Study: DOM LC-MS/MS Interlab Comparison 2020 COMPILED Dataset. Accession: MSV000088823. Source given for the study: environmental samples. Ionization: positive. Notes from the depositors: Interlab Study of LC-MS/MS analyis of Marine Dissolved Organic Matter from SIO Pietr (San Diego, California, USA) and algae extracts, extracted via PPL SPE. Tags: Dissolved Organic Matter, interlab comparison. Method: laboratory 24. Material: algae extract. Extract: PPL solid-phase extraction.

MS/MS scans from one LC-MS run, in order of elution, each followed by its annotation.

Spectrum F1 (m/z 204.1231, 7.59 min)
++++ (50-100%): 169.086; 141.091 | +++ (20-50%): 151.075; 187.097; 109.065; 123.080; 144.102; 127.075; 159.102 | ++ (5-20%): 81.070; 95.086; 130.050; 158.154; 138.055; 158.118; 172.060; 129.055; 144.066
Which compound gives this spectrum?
Composition C9H18NO4+; not identified further.
Fragment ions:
- 187.097 = C9H15O4+ (loss of NH3)
- 169.086 = C9H13O3+ (loss of H2O + NH3)
- 159.102 = C8H15O3+ (loss of CH3NO)
- 158.118 = C8H16NO2+ (loss of CH2O2)
- 151.075 = C9H11O2+ (loss of 2 H2O + NH3)
- 141.091 = C8H13O2+ (loss of CH5NO2)
- 129.055 = C6H9O3+ (loss of C3H9NO)
- 127.075 = C7H11O2+ (loss of C2H7NO2)
- 123.080 = C8H11O+ (loss of CH7NO3)
- 109.065 = C7H9O+ (loss of C2H9NO3)
- 95.086 = C7H11+ (loss of C2H7NO4)
- 81.070 = C6H9+ (loss of C3H9NO4)

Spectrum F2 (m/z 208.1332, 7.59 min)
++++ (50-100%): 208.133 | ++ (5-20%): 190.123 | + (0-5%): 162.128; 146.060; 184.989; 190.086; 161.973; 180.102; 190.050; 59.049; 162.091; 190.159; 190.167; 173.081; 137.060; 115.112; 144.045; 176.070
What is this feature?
Composition C12H18NO2+; not identified further.
Fragment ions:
- 208.133 = C12H18NO2+ precursor
- 190.123 = C12H16NO+ (loss of H2O)
- 180.102 = C10H14NO2+ (loss of C2H4)
- 162.128 = C11H16N+ (loss of CH2O2)
- 162.091 = C10H12NO+ (loss of C2H6O)
- 146.060 = C9H8NO+ (loss of C3H10O)
- 137.060 = C8H9O2+ (loss of C4H9N)
- 115.112 = C7H15O+ (loss of C5H3NO)
- 59.049 = C3H7O+ (loss of C9H11NO)

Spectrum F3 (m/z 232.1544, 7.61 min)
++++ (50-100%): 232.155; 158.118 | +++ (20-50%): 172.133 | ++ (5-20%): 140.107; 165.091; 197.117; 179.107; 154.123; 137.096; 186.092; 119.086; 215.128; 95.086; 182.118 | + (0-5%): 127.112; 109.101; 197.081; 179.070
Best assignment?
Composition C11H22NO4+; not identified further.
Fragment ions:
- 232.155 = C11H22NO4+ precursor
- 215.128 = C11H19O4+ (loss of NH3)
- 197.117 = C11H17O3+ (loss of H2O + NH3)
- 182.118 = C10H16NO2+ (loss of CH6O2)
- 179.107 = C11H15O2+ (loss of 2 H2O + NH3)
- 172.133 = C9H18NO2+ (loss of C2H4O2)
- 165.091 = C10H13O2+ (loss of CH9NO2)
- 158.118 = C8H16NO2+ (loss of C3H6O2)
- 154.123 = C9H16NO+ (loss of C2H6O3)
- 140.107 = C8H14NO+ (loss of C3H8O3)
- 137.096 = C9H13O+ (loss of C2H9NO3)
- 127.112 = C8H15O+ (loss of C3H7NO3)
- 119.086 = C9H11+ (loss of C2H11NO4)
- 109.101 = C8H13+ (loss of C3H9NO4)
- 95.086 = C7H11+ (loss of C4H11NO4)

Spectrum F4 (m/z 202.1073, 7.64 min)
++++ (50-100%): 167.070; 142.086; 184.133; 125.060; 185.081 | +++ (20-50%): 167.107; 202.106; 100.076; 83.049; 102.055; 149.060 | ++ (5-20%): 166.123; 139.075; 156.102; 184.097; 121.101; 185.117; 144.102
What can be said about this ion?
Composition C9H16NO4+; not identified further.
Fragment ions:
- 202.106 = C9H16NO4+ precursor
- 185.081 = C9H13O4+ (loss of NH3)
- 184.097 = C9H14NO3+ (loss of H2O)
- 167.070 = C9H11O3+ (loss of H2O + NH3)
- 156.102 = C8H14NO2+ (loss of CH2O2)
- 149.060 = C9H9O2+ (loss of 2 H2O + NH3)
- 144.102 = C7H14NO2+ (loss of C2H2O2)
- 142.086 = C7H12NO2+ (loss of C2H4O2)
- 139.075 = C8H11O2+ (loss of CH5NO2)
- 125.060 = C7H9O2+ (loss of C2H7NO2)
- 102.055 = C4H8NO2+ (loss of C5H8O2)
- 100.076 = C5H10NO+ (loss of C4H6O3)
- 83.049 = C5H7O+ (loss of C4H9NO3)

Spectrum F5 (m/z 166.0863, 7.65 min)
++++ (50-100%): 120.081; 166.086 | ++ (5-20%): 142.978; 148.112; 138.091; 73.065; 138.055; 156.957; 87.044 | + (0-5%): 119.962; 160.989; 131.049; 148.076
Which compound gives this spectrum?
Composition C9H12NO2+; not identified further.
Candidates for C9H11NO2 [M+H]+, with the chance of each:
- Phenylalanine, NC(Cc1ccccc1)C(=O)O (30%)
- something else (70%)
Fragment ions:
- 166.086 = C9H12NO2+ precursor
- 138.091 = C8H12NO+ (loss of CO)
- 138.055 = C7H8NO2+ (loss of C2H4)
- 120.081 = C8H10N+ (loss of CH2O2)
- 87.044 = C4H7O2+ (loss of C5H5N)
- 73.065 = C4H9O+ (loss of C5H3NO)

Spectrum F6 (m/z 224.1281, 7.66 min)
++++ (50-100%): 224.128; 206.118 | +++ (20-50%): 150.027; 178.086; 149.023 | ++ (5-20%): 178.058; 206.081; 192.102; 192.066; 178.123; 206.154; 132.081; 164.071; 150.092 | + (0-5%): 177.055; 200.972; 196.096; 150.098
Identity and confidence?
Composition C12H18NO3+; not identified further.
Fragment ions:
- 224.128 = C12H18NO3+ precursor
- 206.118 = C12H16NO2+ (loss of H2O)
- 196.096 = C10H14NO3+ (loss of C2H4)
- 192.102 = C11H14NO2+ (loss of CH4O)
- 178.123 = C11H16NO+ (loss of CH2O2)
- 178.086 = C10H12NO2+ (loss of C2H6O)
- 164.071 = C9H10NO2+ (loss of C3H8O)
- 150.092 = C9H12NO+ (loss of C3H6O2)
- 132.081 = C9H10N+ (loss of C3H8O3)

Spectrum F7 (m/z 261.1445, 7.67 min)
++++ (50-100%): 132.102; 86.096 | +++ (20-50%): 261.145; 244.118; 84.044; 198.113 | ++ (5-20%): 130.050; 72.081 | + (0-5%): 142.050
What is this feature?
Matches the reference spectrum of gamma-Glutamylleucine. Formula C11H20N2O5, ion [M+H]+, structure CC(C)CC(N=C(O)CCC(N)C(=O)O)C(=O)O. No standard was run, so an isomer is possible.
Fragment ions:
- 261.145 = C11H21N2O5+ precursor
- 244.118 = C11H18NO5+ (loss of NH3)
- 198.113 = C10H16NO3+ (loss of CH5NO2)
- 142.050 = C6H8NO3+ (loss of C5H13NO2)
- 132.102 = C6H14NO2+ (loss of C5H7NO3)
- 130.050 = C5H8NO3+ (loss of C6H13NO2)
- 86.096 = C5H12N+ (loss of C6H9NO5)
- 84.044 = C4H6NO+ (loss of C7H15NO4)

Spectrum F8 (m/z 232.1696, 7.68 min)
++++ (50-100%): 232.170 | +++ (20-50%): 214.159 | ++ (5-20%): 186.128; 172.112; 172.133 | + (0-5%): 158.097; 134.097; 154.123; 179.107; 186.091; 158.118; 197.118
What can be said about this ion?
Composition C15H22NO+; not identified further.
Fragment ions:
- 232.170 = C15H22NO+ precursor
- 214.159 = C15H20N+ (loss of H2O)
- 186.128 = C13H16N+ (loss of C2H6O)
- 172.112 = C12H14N+ (loss of C3H8O)
- 158.097 = C11H12N+ (loss of C4H10O)
- 154.123 = C9H16NO+ (loss of C6H6)
- 134.097 = C9H12N+ (loss of C6H10O)
